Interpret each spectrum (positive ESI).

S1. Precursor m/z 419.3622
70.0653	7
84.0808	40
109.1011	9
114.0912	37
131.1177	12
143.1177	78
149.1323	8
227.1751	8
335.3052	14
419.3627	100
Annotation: Likely formula C26H46N2O2 ([M+H]+, ion C26H47N2O2+). Estimated probability 0.73. Retention 4.6 min.
Annotated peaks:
  m/z 419.3627 C26H47N2O2+ (precursor)
  m/z 335.3052 C21H39N2O+ (loss of C5H8O)
  m/z 227.1751 C12H23N2O2+
  m/z 149.1323 C11H17+
  m/z 143.1177 C7H15N2O+
  m/z 131.1177 C6H15N2O+
  m/z 114.0912 C6H12NO+
  m/z 109.1011 C8H13+
  m/z 84.0808 C5H10N+
  m/z 70.0653 C4H8N+

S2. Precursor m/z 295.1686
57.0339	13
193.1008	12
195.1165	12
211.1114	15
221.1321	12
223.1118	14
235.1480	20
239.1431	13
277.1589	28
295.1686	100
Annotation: Composition C20H23O2+; not identified further. Estimated probability 1.00. Retention 4.6 min.
Annotated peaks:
  m/z 295.1686 C20H23O2+ (precursor)
  m/z 277.1589 C20H21O+ (loss of H2O)
  m/z 239.1431 C17H19O+ (loss of C3H4O)
  m/z 235.1480 C18H19+ (loss of C2H4O2)
  m/z 223.1118 C16H15O+ (loss of C4H8O)
  m/z 221.1321 C17H17+ (loss of C3H6O2)
  m/z 211.1114 C15H15O+ (loss of C5H8O)
  m/z 195.1165 C15H15+
  m/z 193.1008 C15H13+
  m/z 57.0339 C3H5O+

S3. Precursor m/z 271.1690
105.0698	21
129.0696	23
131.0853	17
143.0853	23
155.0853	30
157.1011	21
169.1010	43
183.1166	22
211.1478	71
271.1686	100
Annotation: Composition C18H23O2+; not identified further. Estimated probability 1.00. Retention 4.6 min.
Annotated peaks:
  m/z 271.1686 C18H23O2+ (precursor)
  m/z 211.1478 C16H19+ (loss of C2H4O2)
  m/z 183.1166 C14H15+ (loss of C4H8O2)
  m/z 169.1010 C13H13+
  m/z 157.1011 C12H13+
  m/z 155.0853 C12H11+
  m/z 143.0853 C11H11+
  m/z 129.0696 C10H9+
  m/z 105.0698 C8H9+

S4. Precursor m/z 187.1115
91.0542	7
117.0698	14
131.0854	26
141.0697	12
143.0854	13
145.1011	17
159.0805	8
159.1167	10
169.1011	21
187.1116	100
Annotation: Composition C13H15O+; not identified further. Estimated probability 0.99. Retention 4.5 min.
Annotated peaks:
  m/z 187.1116 C13H15O+ (precursor)
  m/z 169.1011 C13H13+ (loss of H2O)
  m/z 159.1167 C12H15+ (loss of CO)
  m/z 159.0805 C11H11O+ (loss of C2H4)
  m/z 145.1011 C11H13+ (loss of C2H2O)
  m/z 143.0854 C11H11+ (loss of C2H4O)
  m/z 141.0697 C11H9+ (loss of C2H6O)
  m/z 117.0698 C9H9+ (loss of C4H6O)
  m/z 91.0542 C7H7+ (loss of C6H8O)

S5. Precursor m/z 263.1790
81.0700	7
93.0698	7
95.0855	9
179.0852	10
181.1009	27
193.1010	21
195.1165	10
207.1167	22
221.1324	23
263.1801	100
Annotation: Best ion formula, uncertain: C20H23+. Estimated probability 0.80. Retention 4.6 min.
Annotated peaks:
  m/z 263.1801 C20H23+ (precursor)
  m/z 221.1324 C17H17+ (loss of C3H6)
  m/z 207.1167 C16H15+ (loss of C4H8)
  m/z 195.1165 C15H15+ (loss of C5H8)
  m/z 193.1010 C15H13+ (loss of C5H10)
  m/z 181.1009 C14H13+ (loss of C6H10)
  m/z 179.0852 C14H11+ (loss of C6H12)
  m/z 95.0855 C7H11+
  m/z 93.0698 C7H9+
  m/z 81.0700 C6H9+

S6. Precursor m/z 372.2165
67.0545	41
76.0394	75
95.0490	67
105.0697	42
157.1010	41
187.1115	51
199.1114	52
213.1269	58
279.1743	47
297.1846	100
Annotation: Best ion formula, uncertain: C22H30NO4+. Estimated probability 0.81. Retention 4.7 min.
Annotated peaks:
  m/z 297.1846 C20H25O2+ (loss of C2H5NO2)
  m/z 279.1743 C20H23O+ (loss of C2H7NO3)
  m/z 213.1269 C15H17O+
  m/z 199.1114 C14H15O+
  m/z 187.1115 C13H15O+
  m/z 157.1010 C12H13+
  m/z 105.0697 C8H9+
  m/z 95.0490 C6H7O+
  m/z 76.0394 C2H6NO2+
  m/z 67.0545 C5H7+

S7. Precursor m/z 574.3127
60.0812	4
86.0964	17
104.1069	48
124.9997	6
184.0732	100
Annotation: Composition C28H49NO9P+; not identified further. Estimated probability 1.00. Retention 4.5 min.
Annotated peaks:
  m/z 184.0732 C5H15NO4P+
  m/z 124.9997 C2H6O4P+
  m/z 104.1069 C5H14NO+
  m/z 86.0964 C5H12N+
  m/z 60.0812 C3H10N+

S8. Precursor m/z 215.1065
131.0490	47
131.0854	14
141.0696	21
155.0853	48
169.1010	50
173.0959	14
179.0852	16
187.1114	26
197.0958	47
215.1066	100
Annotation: Composition C14H15O2+; not identified further. Estimated probability 1.00. Retention 4.6 min.
Annotated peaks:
  m/z 215.1066 C14H15O2+ (precursor)
  m/z 197.0958 C14H13O+ (loss of H2O)
  m/z 187.1114 C13H15O+ (loss of CO)
  m/z 179.0852 C14H11+ (loss of 2 H2O)
  m/z 173.0959 C12H13O+ (loss of C2H2O)
  m/z 169.1010 C13H13+ (loss of CH2O2)
  m/z 155.0853 C12H11+ (loss of C2H4O2)
  m/z 141.0696 C11H9+ (loss of C3H6O2)
  m/z 131.0490 C9H7O+ (loss of C5H8O)

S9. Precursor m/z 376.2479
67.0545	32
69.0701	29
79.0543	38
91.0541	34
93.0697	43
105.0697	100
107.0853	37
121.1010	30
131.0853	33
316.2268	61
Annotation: Composition C22H34NO4+; not identified further. Estimated probability 0.99. Retention 4.7 min.
Annotated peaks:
  m/z 316.2268 C20H30NO2+ (loss of C2H4O2)
  m/z 121.1010 C9H13+
  m/z 107.0853 C8H11+
  m/z 105.0697 C8H9+
  m/z 93.0697 C7H9+
  m/z 91.0541 C7H7+
  m/z 79.0543 C6H7+
  m/z 69.0701 C5H9+
  m/z 67.0545 C5H7+

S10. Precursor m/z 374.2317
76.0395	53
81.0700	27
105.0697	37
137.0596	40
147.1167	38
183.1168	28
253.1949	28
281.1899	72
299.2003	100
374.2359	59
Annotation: Composition C22H32NO4+; not identified further. Class: Carboxylic acids and derivatives. Estimated probability 0.97. Retention 4.6 min.
Annotated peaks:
  m/z 374.2359 C22H32NO4+ (precursor)
  m/z 299.2003 C20H27O2+ (loss of C2H5NO2)
  m/z 281.1899 C20H25O+ (loss of C2H7NO3)
  m/z 253.1949 C19H25+
  m/z 183.1168 C14H15+
  m/z 147.1167 C11H15+
  m/z 137.0596 C8H9O2+
  m/z 105.0697 C8H9+
  m/z 81.0700 C6H9+
  m/z 76.0395 C2H6NO2+

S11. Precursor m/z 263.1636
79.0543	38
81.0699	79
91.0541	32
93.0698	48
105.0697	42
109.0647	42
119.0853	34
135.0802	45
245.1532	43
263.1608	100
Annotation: Unassigned. Retention 4.7 min.

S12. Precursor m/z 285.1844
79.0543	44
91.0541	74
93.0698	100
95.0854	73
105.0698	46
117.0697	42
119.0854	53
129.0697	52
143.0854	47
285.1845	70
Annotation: Composition C19H25O2+; not identified further. Estimated probability 1.00. Retention 4.6 min.
Annotated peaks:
  m/z 285.1845 C19H25O2+ (precursor)
  m/z 143.0854 C11H11+
  m/z 129.0697 C10H9+
  m/z 119.0854 C9H11+
  m/z 117.0697 C9H9+
  m/z 105.0698 C8H9+
  m/z 95.0854 C7H11+
  m/z 93.0698 C7H9+
  m/z 91.0541 C7H7+
  m/z 79.0543 C6H7+

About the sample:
Source given for the study: environmental samples
Acquired on: Q Exactive
Study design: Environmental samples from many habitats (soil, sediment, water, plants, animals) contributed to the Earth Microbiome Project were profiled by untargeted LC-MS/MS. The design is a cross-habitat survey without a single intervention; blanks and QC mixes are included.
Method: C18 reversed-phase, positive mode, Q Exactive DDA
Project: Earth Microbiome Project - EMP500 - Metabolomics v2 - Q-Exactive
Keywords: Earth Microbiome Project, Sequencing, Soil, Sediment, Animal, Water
